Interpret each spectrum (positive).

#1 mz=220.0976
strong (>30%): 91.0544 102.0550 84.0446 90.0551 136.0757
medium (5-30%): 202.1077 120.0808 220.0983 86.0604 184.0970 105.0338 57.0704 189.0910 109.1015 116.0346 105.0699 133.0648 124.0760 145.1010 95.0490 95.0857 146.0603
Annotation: Ion formula probably C12H14NO3+. Observed at 16 s.
Peak formulas, by exact mass: 57.0704 C4H9+ (C8H5NO3 lost); 84.0446 C4H6NO+ (C8H8O2 lost); 86.0604 C4H8NO+ (C8H6O2 lost); 90.0551 C3H8NO2+ (C9H6O lost); 91.0544 C7H7+ (C5H7NO3 lost); 95.0490 C6H7O+ (C6H7NO2 lost); 95.0857 C7H11+ (C5H3NO3 lost); 102.0550 C4H8NO2+ (C8H6O lost); 105.0338 C7H5O+ (C5H9NO2 lost); 105.0699 C8H9+ (C4H5NO3 lost); 116.0346 C4H6NO3+ (C8H8 lost); 120.0808 C8H10N+ (C4H4O3 lost); 124.0760 C7H10NO+ (C5H4O2 lost); 133.0648 C9H9O+ (C3H5NO2 lost); 136.0757 C8H10NO+ (C4H4O2 lost); 145.1010 C11H13+ (CHNO3 lost); 146.0603 C9H8NO+ (C3H6O2 lost); 220.0983 C12H14NO3+ precursor

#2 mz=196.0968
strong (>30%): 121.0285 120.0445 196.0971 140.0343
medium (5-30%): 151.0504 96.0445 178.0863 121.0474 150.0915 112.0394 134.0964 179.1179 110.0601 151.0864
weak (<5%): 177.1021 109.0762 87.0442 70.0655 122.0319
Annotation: Ion C10H14NO3+, likely [M+H]+ of C10H13NO3; structure open. Class: Benzene and substituted derivatives. Observed at 33 s.
Peak formulas, by exact mass: 96.0445 C5H6NO+ (C5H8O2 lost); 110.0601 C6H8NO+ (C4H6O2 lost); 112.0394 C5H6NO2+ (C5H8O lost); 120.0445 C7H6NO+ (C3H8O2 lost); 121.0285 C7H5O2+ (C3H9NO lost); 134.0964 C9H12N+ (CH2O3 lost); 140.0343 C6H6NO3+ (C4H8 lost); 150.0915 C9H12NO+ (CH2O2 lost); 178.0863 C10H12NO2+ (H2O lost); 196.0971 C10H14NO3+ precursor

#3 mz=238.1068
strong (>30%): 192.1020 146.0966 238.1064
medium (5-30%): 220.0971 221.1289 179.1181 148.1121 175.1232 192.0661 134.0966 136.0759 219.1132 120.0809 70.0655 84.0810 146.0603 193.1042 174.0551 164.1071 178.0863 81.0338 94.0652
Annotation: Ion C12H16NO4+, likely [M+H]+ of C12H15NO4; structure open. Observed at 33 s.
Possible structures for C12H15NO4 [M+H]+ (probability): 1-carboxyethylphenylalanine, CC(NC(Cc1ccccc1)C(=O)O)C(=O)O 16%; CC(C)=CC=C1C=C(C(=O)O)NC(C(=O)O)C1 4%; something else 80%
Peak formulas, by exact mass: 70.0655 C4H8N+ (C8H8O4 lost); 81.0338 C5H5O+ (C7H11NO3 lost); 84.0810 C5H10N+ (C7H6O4 lost); 94.0652 C6H8N+ (C6H8O4 lost); 120.0809 C8H10N+ (C4H6O4 lost); 134.0966 C9H12N+ (C3H4O4 lost); 136.0759 C8H10NO+ (C4H6O3 lost); 146.0603 C9H8NO+ (C3H8O3 lost); 146.0966 C10H12N+ (C2H4O4 lost); 148.1121 C10H14N+ (C2H2O4 lost); 164.1071 C10H14NO+ (C2H2O3 lost); 174.0551 C10H8NO2+ (C2H8O2 lost); 178.0863 C10H12NO2+ (C2H4O2 lost); 192.0661 C10H10NO3+ (C2H6O lost); 192.1020 C11H14NO2+ (CH2O2 lost); 220.0971 C12H14NO3+ (H2O lost); 238.1064 C12H16NO4+ precursor

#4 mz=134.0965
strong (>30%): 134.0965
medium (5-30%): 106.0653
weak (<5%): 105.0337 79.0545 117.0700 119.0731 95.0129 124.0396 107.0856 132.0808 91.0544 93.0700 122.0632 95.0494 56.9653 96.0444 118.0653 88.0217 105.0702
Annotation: Ion formula C9H12N+; adduct and structure open. Observed at 35 s.
Peak formulas, by exact mass: 79.0545 C6H7+ (C3H5N lost); 91.0544 C7H7+ (C2H5N lost); 93.0700 C7H9+ (C2H3N lost); 105.0702 C8H9+ (CH3N lost); 106.0653 C7H8N+ (C2H4 lost); 107.0856 C8H11+ (HCN lost); 117.0700 C9H9+ (NH3 lost); 118.0653 C8H8N+ (CH4 lost); 119.0731 C8H9N+•; 134.0965 C9H12N+ precursor

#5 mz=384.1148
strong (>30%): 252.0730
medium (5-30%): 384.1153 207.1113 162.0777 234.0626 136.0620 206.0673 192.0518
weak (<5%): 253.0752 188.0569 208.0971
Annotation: Level 2: S-N6-succinyladenosine | C14H17N5O8 | [M+H]+ | O=C(O)CC(Nc1ncnc2c1ncn2C1OC(CO)C(O)C1O)C(=O)O. Observed at 37 s.
Peak formulas, by exact mass: 136.0620 C5H6N5+ protonated adenine; 162.0777 C7H8N5+; 252.0730 C9H10N5O4+ from *n1cnc2c(NC(CC(=O)O)C(=O)O)ncnc21; 384.1153 C14H18N5O8+ precursor

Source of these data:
Organism: Homo sapiens
MS platform: Q Exactive
Preparation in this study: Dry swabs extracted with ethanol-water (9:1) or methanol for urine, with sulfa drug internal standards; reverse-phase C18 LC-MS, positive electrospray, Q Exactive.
Run details: extract: methanol; clinical group: healthy; method: C18 positive ESI, Q Exactive; material: urine
Dataset: Amerindians UrbanizationGradient
Repository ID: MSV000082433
